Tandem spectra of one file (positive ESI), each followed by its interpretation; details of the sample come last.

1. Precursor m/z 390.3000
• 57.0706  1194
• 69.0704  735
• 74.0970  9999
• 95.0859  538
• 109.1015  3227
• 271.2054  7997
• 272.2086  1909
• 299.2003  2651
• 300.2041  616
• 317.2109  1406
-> Ion formula C24H40NO3+; adduct and structure open. Elutes at 8.9 min.
Assigned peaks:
m/z 317.2109 C20H29O3+ loss of C4H11N
m/z 271.2054 C19H27O+
m/z 109.1015 C8H13+
m/z 95.0859 C7H11+
m/z 69.0704 C5H9+
m/z 57.0706 C4H9+

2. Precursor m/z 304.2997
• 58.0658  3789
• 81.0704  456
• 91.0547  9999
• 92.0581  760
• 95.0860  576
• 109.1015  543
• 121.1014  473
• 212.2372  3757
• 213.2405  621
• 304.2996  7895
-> Benzododecinium, CCCCCCCCCCCC[N+](C)(C)Cc1ccccc1 or a close isomer (C21H38N, [M]+). Elutes at 9.1 min.
Candidates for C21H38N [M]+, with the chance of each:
Benzododecinium, CCCCCCCCCCCC[N+](C)(C)Cc1ccccc1 0.92
not listed 0.08
Assigned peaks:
m/z 304.2996 precursor
m/z 212.2372 C14H30N+ loss of C7H8
m/z 109.1015 C8H13+
m/z 95.0860 C7H11+
m/z 91.0547 C7H7+
m/z 81.0704 C6H9+
m/z 58.0658 C3H8N+

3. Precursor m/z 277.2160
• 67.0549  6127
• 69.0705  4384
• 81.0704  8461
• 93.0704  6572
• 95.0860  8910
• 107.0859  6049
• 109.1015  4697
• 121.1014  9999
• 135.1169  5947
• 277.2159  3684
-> Ion formula C18H29O2+; adduct and structure open. Elutes at 9.1 min.
Assigned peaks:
m/z 277.2159 precursor
m/z 109.1015 C8H13+
m/z 107.0859 C8H11+
m/z 95.0860 C7H11+
m/z 93.0704 C7H9+
m/z 81.0704 C6H9+
m/z 69.0705 C5H9+
m/z 67.0549 C5H7+

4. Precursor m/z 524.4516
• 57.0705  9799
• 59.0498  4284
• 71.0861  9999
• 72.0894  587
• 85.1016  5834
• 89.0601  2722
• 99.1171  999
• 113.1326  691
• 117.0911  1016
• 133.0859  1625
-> Ion C28H62NO7+, likely [M+NH4]+ of C28H58O7; structure open. Class: Organooxygen compounds. Elutes at 10.6 min.
Candidates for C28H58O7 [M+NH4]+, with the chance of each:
CCCCCCCCCCCCOCC(C)OCC(C)OCC(C)OCC(C)OCCOCCO 0.12
CCCCCCCCCCOCC(C)OCC(C)OCC(C)OCC(C)OCC(C)OCC(C)O (in silico) 0.09
not listed 0.79
Assigned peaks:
m/z 117.0911 C6H13O2+
m/z 113.1326 C8H17+
m/z 99.1171 C7H15+
m/z 85.1016 C6H13+
m/z 71.0861 C5H11+
m/z 59.0498 C3H7O+
m/z 57.0705 C4H9+

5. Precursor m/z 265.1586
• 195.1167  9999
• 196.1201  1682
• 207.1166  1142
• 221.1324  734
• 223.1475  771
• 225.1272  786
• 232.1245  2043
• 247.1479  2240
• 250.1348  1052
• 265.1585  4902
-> Ion formula C19H21O+; adduct and structure open. Elutes at 9.4 min.
Assigned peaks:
m/z 265.1585 precursor
m/z 250.1348 C18H18O+•
m/z 247.1479 C19H19+ loss of H2O
m/z 232.1245 C18H16+•
m/z 225.1272 C16H17O+ loss of C3H4
m/z 221.1324 C17H17+ loss of C2H4O
m/z 207.1166 C16H15+ loss of C3H6O
m/z 195.1167 C15H15+ loss of C4H6O

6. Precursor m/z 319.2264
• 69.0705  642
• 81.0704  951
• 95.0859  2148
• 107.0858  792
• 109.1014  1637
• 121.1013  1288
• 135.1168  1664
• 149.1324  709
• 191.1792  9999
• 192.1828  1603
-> Ion formula C20H31O3+; adduct and structure open. Elutes at 9.8 min.
Assigned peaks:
m/z 191.1792 C14H23+
m/z 149.1324 C11H17+
m/z 109.1014 C8H13+
m/z 107.0858 C8H11+
m/z 95.0859 C7H11+
m/z 81.0704 C6H9+
m/z 69.0705 C5H9+

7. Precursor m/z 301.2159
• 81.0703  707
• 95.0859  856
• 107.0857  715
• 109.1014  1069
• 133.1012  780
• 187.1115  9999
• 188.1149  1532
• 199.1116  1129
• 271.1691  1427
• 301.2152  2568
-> Ion formula C20H29O2+; adduct and structure open. Elutes at 9.0 min.
Assigned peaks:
m/z 301.2152 precursor
m/z 271.1691 C18H23O2+ loss of C2H6
m/z 199.1116 C14H15O+
m/z 187.1115 C13H15O+
m/z 109.1014 C8H13+
m/z 107.0857 C8H11+
m/z 95.0859 C7H11+
m/z 81.0703 C6H9+

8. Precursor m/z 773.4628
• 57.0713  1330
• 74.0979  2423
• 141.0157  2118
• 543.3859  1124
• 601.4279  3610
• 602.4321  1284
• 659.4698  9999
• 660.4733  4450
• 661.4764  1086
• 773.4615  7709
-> Unassigned. Elutes at 10.5 min.

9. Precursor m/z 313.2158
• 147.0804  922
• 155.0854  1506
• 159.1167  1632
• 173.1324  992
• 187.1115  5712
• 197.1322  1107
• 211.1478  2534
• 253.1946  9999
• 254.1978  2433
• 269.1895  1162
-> Ion formula C21H29O2+; adduct and structure open. Elutes at 8.9 min.
Candidates, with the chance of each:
COC(=O)C1(C)CCCC2(C)c3ccc(C(C)C)cc3C(O)CC12 as [M+H-H2O]+ 0.15
COC1CC2C(C)(C(=O)O)CCCC2(C)c2ccc(C(C)C)cc21 as [M+H-H2O]+ 0.04
COC(=O)C12CCCC(C)(C)C1C=Cc1cc(C(C)C)ccc12 as [M+H]+ 0.04
not listed 0.77
Assigned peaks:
m/z 269.1895 C19H25O+ loss of C2H4O
m/z 253.1946 C19H25+ loss of C2H4O2
m/z 211.1478 C16H19+
m/z 197.1322 C15H17+
m/z 187.1115 C13H15O+
m/z 155.0854 C12H11+

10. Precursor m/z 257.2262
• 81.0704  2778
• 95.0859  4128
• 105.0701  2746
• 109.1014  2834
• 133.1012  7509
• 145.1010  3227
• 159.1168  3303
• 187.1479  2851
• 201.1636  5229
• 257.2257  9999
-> Ion formula C19H29+; adduct and structure open. Elutes at 9.3 min.
Assigned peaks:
m/z 257.2257 precursor
m/z 201.1636 C15H21+ loss of C4H8
m/z 187.1479 C14H19+ loss of C5H10
m/z 109.1014 C8H13+
m/z 105.0701 C8H9+
m/z 95.0859 C7H11+
m/z 81.0704 C6H9+

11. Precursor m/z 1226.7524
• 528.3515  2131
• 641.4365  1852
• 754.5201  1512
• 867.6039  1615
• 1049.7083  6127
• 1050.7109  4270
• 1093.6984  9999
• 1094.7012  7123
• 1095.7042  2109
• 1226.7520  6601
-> Not annotated. Elutes at 9.4 min.

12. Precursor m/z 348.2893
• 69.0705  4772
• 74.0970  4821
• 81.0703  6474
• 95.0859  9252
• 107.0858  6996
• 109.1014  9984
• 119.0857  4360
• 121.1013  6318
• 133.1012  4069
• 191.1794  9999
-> Ion formula C22H38NO2+; adduct and structure open. Elutes at 9.0 min.
Assigned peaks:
m/z 191.1794 C14H23+
m/z 119.0857 C9H11+
m/z 109.1014 C8H13+
m/z 107.0858 C8H11+
m/z 95.0859 C7H11+
m/z 81.0703 C6H9+
m/z 74.0970 C4H12N+
m/z 69.0705 C5H9+

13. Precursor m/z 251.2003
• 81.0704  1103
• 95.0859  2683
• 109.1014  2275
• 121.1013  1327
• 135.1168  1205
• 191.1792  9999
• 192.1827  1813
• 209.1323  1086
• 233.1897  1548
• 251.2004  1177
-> Ion C16H27O2+, likely [M+H]+ of C16H26O2; structure open. Elutes at 9.3 min.
Candidates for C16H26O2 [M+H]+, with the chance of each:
Sclareolide, CC1(C)CCCC2(C)C1CCC1(C)OC(=O)CC12 0.38
CC1CCC2C(C)(C)CCCC23CC(=O)OC13C 0.04
CC1CC2C(C)(C)CCCC2(C)C2CC(=O)OC12 0.04
CC1CCCC2(C)C1CCC(C)C21CCC(=O)O1 0.03
not listed 0.51
Assigned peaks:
m/z 251.2004 precursor
m/z 233.1897 C16H25O+ loss of H2O
m/z 191.1792 C14H23+ loss of C2H4O2
m/z 109.1014 C8H13+
m/z 95.0859 C7H11+
m/z 81.0704 C6H9+

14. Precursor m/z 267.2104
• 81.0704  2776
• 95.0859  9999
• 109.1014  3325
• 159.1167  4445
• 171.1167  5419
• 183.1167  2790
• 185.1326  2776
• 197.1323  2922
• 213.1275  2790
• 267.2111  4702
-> Ion formula C20H27+; adduct and structure open. Elutes at 9.7 min.
Assigned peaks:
m/z 267.2111 precursor
m/z 197.1323 C15H17+ loss of C5H10
m/z 185.1326 C14H17+ loss of C6H10
m/z 183.1167 C14H15+ loss of C6H12
m/z 109.1014 C8H13+
m/z 95.0859 C7H11+
m/z 81.0704 C6H9+

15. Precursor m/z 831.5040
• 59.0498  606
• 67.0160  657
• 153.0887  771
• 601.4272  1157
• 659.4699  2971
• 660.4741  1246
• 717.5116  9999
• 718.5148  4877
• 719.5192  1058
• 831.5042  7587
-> Not annotated. Elutes at 10.6 min.

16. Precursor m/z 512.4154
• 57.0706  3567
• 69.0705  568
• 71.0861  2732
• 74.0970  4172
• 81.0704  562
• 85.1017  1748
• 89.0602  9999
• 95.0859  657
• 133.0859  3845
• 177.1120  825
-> Ion formula probably C26H58NO8+. Elutes at 9.6 min.
Assigned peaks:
m/z 177.1120 C8H17O4+
m/z 95.0859 C7H11+
m/z 89.0602 C4H9O2+
m/z 85.1017 C6H13+
m/z 81.0704 C6H9+
m/z 71.0861 C5H11+
m/z 69.0705 C5H9+
m/z 57.0706 C4H9+

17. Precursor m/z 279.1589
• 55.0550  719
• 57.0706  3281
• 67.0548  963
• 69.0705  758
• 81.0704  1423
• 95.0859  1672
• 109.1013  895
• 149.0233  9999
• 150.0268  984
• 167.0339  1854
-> Ion C16H23O4+, likely [M+H]+ of C16H22O4; structure open. Elutes at 9.5 min.
Candidates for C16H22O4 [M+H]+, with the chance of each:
bis(2-methylpropyl) benzene-1,4-dicarboxylate, CC(C)COC(=O)c1ccc(C(=O)OCC(C)C)cc1 0.04
Dibutyl phthalate, CCCCOC(=O)c1ccccc1C(=O)OCCCC 0.03
Dibutyl terephthalate, CCCCOC(=O)c1ccc(C(=O)OCCCC)cc1 0.03
not listed 0.90
Assigned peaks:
m/z 167.0339 C8H7O4+
m/z 149.0233 C8H5O3+
m/z 109.1013 C8H13+
m/z 95.0859 C7H11+
m/z 81.0704 C6H9+
m/z 69.0705 C5H9+
m/z 67.0548 C5H7+
m/z 57.0706 C4H9+
m/z 55.0550 C4H7+

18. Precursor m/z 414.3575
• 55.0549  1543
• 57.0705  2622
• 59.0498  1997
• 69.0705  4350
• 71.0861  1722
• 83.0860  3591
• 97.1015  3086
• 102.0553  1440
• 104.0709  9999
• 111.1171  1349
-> Ion formula C24H48NO4+; adduct and structure open. Elutes at 10.2 min.
Assigned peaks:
m/z 111.1171 C8H15+
m/z 104.0709 C4H10NO2+
m/z 102.0553 C4H8NO2+
m/z 97.1015 C7H13+
m/z 83.0860 C6H11+
m/z 71.0861 C5H11+
m/z 69.0705 C5H9+
m/z 59.0498 C3H7O+
m/z 57.0705 C4H9+
m/z 55.0549 C4H7+

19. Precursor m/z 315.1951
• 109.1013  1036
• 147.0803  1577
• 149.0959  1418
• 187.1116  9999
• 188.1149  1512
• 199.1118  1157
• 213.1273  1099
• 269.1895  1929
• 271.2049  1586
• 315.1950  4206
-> [M+H]+ of C20H26O3. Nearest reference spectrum 1,4a-dimethyl-9-oxo-7-propan-2-yl-3,4,10,10a-tetrahydro-2H-phenanthrene-1-carboxylic acid, CC(C)c1ccc2c(c1)C(=O)CC1C(C)(C(=O)O)CCCC21C; the fit is partial, so an isomer is as likely. Elutes at 10.0 min.
Assigned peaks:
m/z 315.1950 precursor
m/z 269.1895 C19H25O+ loss of CH2O2
m/z 213.1273 C15H17O+
m/z 199.1118 C14H15O+
m/z 187.1116 C13H15O+
m/z 149.0959 C10H13O+
m/z 109.1013 C8H13+

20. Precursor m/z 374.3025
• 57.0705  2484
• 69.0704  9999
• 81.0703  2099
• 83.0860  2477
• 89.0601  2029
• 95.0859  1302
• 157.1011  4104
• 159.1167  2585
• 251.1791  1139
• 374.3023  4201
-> Ion formula C22H41NNaO2+; adduct and structure open. Another ion of the same compound would help confirm this. Elutes at 10.0 min.
Assigned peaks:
m/z 374.3023 precursor
m/z 95.0859 C7H11+
m/z 83.0860 C6H11+
m/z 81.0703 C6H9+
m/z 69.0704 C5H9+
m/z 57.0705 C4H9+

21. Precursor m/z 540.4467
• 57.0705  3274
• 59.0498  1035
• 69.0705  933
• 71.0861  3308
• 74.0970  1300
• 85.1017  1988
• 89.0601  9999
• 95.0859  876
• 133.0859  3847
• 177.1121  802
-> Ion C28H62NO8+, likely [M+NH4]+ of C28H58O8; structure open. Class: Organooxygen compounds. Elutes at 10.2 min.
Candidates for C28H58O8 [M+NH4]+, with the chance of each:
CCCCCCCCCCCCCCOCCOCCOCCOCCOCCOCCOCCO 0.53
not listed 0.47
Assigned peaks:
m/z 95.0859 C7H11+
m/z 85.1017 C6H13+
m/z 71.0861 C5H11+
m/z 69.0705 C5H9+
m/z 59.0498 C3H7O+
m/z 57.0705 C4H9+

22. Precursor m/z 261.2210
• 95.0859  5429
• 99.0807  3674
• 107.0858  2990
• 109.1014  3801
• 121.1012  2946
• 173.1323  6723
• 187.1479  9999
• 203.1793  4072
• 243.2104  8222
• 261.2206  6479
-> Ion formula C18H29O+; adduct and structure open. Elutes at 10.1 min.
Assigned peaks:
m/z 261.2206 precursor
m/z 243.2104 C18H27+ loss of H2O
m/z 203.1793 C15H23+ loss of C3H6O
m/z 187.1479 C14H19+ loss of C4H10O
m/z 109.1014 C8H13+
m/z 107.0858 C8H11+
m/z 99.0807 C6H11O+
m/z 95.0859 C7H11+

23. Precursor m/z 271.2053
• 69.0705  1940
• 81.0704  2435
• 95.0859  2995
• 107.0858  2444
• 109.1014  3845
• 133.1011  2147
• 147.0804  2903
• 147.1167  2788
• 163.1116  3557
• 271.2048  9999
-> Ion formula C19H27O+; adduct and structure open. Elutes at 10.1 min.
Assigned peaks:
m/z 271.2048 precursor
m/z 163.1116 C11H15O+
m/z 109.1014 C8H13+
m/z 107.0858 C8H11+
m/z 95.0859 C7H11+
m/z 81.0704 C6H9+
m/z 69.0705 C5H9+

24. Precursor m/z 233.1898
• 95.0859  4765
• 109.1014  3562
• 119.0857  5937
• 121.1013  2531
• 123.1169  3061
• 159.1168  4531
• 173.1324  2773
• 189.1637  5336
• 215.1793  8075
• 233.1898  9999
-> Ion formula C16H25O+; adduct and structure open. Elutes at 9.3 min.
Assigned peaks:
m/z 233.1898 precursor
m/z 215.1793 C16H23+ loss of H2O
m/z 189.1637 C14H21+ loss of C2H4O
m/z 119.0857 C9H11+
m/z 109.1014 C8H13+
m/z 95.0859 C7H11+

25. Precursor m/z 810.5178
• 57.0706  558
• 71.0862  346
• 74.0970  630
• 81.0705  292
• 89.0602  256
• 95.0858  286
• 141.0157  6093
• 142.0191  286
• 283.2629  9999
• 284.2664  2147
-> No confident match or formula. Elutes at 10.6 min.

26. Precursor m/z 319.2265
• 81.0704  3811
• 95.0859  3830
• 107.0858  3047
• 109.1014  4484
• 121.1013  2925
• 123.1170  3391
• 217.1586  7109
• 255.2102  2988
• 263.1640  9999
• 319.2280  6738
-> Ion formula C20H31O3+; adduct and structure open. Elutes at 9.2 min.
Assigned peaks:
m/z 319.2280 precursor
m/z 263.1640 C16H23O3+ loss of C4H8
m/z 255.2102 C19H27+ loss of CH2O2 + H2O
m/z 217.1586 C15H21O+
m/z 109.1014 C8H13+
m/z 107.0858 C8H11+
m/z 95.0859 C7H11+
m/z 81.0704 C6H9+

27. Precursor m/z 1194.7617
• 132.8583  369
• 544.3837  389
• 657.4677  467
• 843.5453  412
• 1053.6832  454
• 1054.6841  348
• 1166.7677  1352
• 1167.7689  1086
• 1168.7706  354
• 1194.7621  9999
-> No confident match or formula. Elutes at 9.9 min.

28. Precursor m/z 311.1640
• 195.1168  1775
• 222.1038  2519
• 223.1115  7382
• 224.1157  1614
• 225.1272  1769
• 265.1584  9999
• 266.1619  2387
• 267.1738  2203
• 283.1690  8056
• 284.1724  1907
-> Ion formula C20H23O3+; adduct and structure open. Elutes at 9.1 min.
Assigned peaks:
m/z 283.1690 C19H23O2+ loss of CO
m/z 267.1738 C19H23O+ loss of CO2
m/z 265.1584 C19H21O+ loss of CH2O2
m/z 225.1272 C16H17O+ loss of C4H6O2
m/z 223.1115 C16H15O+ loss of C4H8O2
m/z 222.1038 C16H14O+•
m/z 195.1168 C15H15+

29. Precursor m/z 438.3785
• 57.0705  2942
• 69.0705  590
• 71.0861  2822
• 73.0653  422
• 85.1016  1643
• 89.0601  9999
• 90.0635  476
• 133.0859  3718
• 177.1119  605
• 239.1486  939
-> Ion C23H52NO6+, likely [M+NH4]+ of C23H48O6; structure open. Elutes at 10.0 min.
Candidates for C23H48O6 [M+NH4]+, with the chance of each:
2-[2-[2-[2-(2-tridecoxyethoxy)ethoxy]ethoxy]ethoxy]ethanol, CCCCCCCCCCCCCOCCOCCOCCOCCOCCO 0.30
not listed 0.70
Assigned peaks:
m/z 239.1486 C10H23O6+
m/z 85.1016 C6H13+
m/z 73.0653 C4H9O+
m/z 71.0861 C5H11+
m/z 69.0705 C5H9+
m/z 57.0705 C4H9+

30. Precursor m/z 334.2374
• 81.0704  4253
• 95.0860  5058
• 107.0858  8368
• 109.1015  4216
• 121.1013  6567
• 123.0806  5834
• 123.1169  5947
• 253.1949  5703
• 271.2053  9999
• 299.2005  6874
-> Ion formula C20H32NO3+; adduct and structure open. Elutes at 9.0 min.
Assigned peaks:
m/z 299.2005 C20H27O2+ loss of H2O + NH3
m/z 271.2053 C19H27O+ loss of CH5NO2
m/z 253.1949 C19H25+ loss of CH7NO3
m/z 123.0806 C8H11O+
m/z 109.1015 C8H13+
m/z 107.0858 C8H11+
m/z 95.0860 C7H11+
m/z 81.0704 C6H9+

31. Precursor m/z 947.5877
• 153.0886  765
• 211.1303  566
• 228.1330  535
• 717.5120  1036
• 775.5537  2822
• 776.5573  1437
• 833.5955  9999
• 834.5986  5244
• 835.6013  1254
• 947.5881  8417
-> No annotation. Elutes at 10.8 min.

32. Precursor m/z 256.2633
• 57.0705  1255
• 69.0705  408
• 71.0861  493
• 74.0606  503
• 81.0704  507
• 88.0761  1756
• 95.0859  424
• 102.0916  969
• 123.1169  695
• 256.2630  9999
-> Ion formula C16H34NO+; adduct and structure open. Possibly formed in the source. Elutes at 10.1 min.
Assigned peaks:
m/z 256.2630 precursor
m/z 102.0916 C5H12NO+
m/z 95.0859 C7H11+
m/z 88.0761 C4H10NO+
m/z 81.0704 C6H9+
m/z 74.0606 C3H8NO+
m/z 71.0861 C5H11+
m/z 69.0705 C5H9+
m/z 57.0705 C4H9+

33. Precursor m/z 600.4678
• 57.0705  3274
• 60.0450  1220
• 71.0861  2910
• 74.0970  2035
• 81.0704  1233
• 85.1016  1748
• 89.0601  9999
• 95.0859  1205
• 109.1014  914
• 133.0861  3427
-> Ion formula C30H66NO10+; adduct and structure open. Class: Organooxygen compounds. Elutes at 9.6 min.
Assigned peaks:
m/z 109.1014 C8H13+
m/z 95.0859 C7H11+
m/z 89.0601 C4H9O2+
m/z 85.1016 C6H13+
m/z 81.0704 C6H9+
m/z 71.0861 C5H11+
m/z 57.0705 C4H9+

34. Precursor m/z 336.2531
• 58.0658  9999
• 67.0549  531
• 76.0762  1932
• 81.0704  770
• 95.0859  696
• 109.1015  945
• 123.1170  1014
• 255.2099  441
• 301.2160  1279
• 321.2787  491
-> Ion formula C20H34NO3+; adduct and structure open. Elutes at 9.3 min.
Assigned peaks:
m/z 301.2160 C20H29O2+ loss of H2O + NH3
m/z 109.1015 C8H13+
m/z 95.0859 C7H11+
m/z 81.0704 C6H9+
m/z 67.0549 C5H7+

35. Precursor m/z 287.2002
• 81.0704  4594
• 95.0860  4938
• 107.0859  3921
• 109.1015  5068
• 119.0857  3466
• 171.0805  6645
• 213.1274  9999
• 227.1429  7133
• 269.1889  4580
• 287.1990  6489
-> Not annotated. Elutes at 8.8 min.

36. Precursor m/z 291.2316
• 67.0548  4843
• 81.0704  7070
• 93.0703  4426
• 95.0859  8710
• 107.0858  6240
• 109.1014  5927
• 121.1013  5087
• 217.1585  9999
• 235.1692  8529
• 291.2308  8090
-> Ion formula C19H31O2+; adduct and structure open. Elutes at 8.8 min.
Assigned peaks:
m/z 291.2308 precursor
m/z 235.1692 C15H23O2+ loss of C4H8
m/z 217.1585 C15H21O+ loss of C4H10O
m/z 109.1014 C8H13+
m/z 107.0858 C8H11+
m/z 95.0859 C7H11+
m/z 93.0703 C7H9+
m/z 81.0704 C6H9+
m/z 67.0548 C5H7+

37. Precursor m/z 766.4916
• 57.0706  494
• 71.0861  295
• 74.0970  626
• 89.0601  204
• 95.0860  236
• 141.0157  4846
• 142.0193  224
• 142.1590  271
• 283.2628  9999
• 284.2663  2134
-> Unknown. Elutes at 10.6 min.

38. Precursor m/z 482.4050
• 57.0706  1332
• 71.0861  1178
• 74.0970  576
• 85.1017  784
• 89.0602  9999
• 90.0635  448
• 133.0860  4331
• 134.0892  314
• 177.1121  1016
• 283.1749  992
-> Ion C25H56NO7+, likely [M+NH4]+ of C25H52O7; structure open. Elutes at 9.8 min.
Candidates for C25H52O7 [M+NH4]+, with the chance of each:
CCCCCCCCCCCCCOCCOCCOCCOCCOCCOCCO 0.21
CCCCCCCCCCCC(C)OCCOCCOCCOCCOCCOCCO (in silico) 0.12
CC(C)CCCCCCCCCCOCCOCCOCCOCCOCCOCCO 0.03
not listed 0.64
Assigned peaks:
m/z 283.1749 C12H27O7+
m/z 85.1017 C6H13+
m/z 71.0861 C5H11+
m/z 57.0706 C4H9+

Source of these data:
Source given for the study: environmental samples
Instrument: Q Exactive HF
Preparation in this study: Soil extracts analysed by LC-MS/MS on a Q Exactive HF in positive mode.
Material: forest soil
Setting: forest
Method: positive mode LC-MS/MS, Q Exactive HF
Title: Tuebingen Forest Soil Meta-Metabolome
Repository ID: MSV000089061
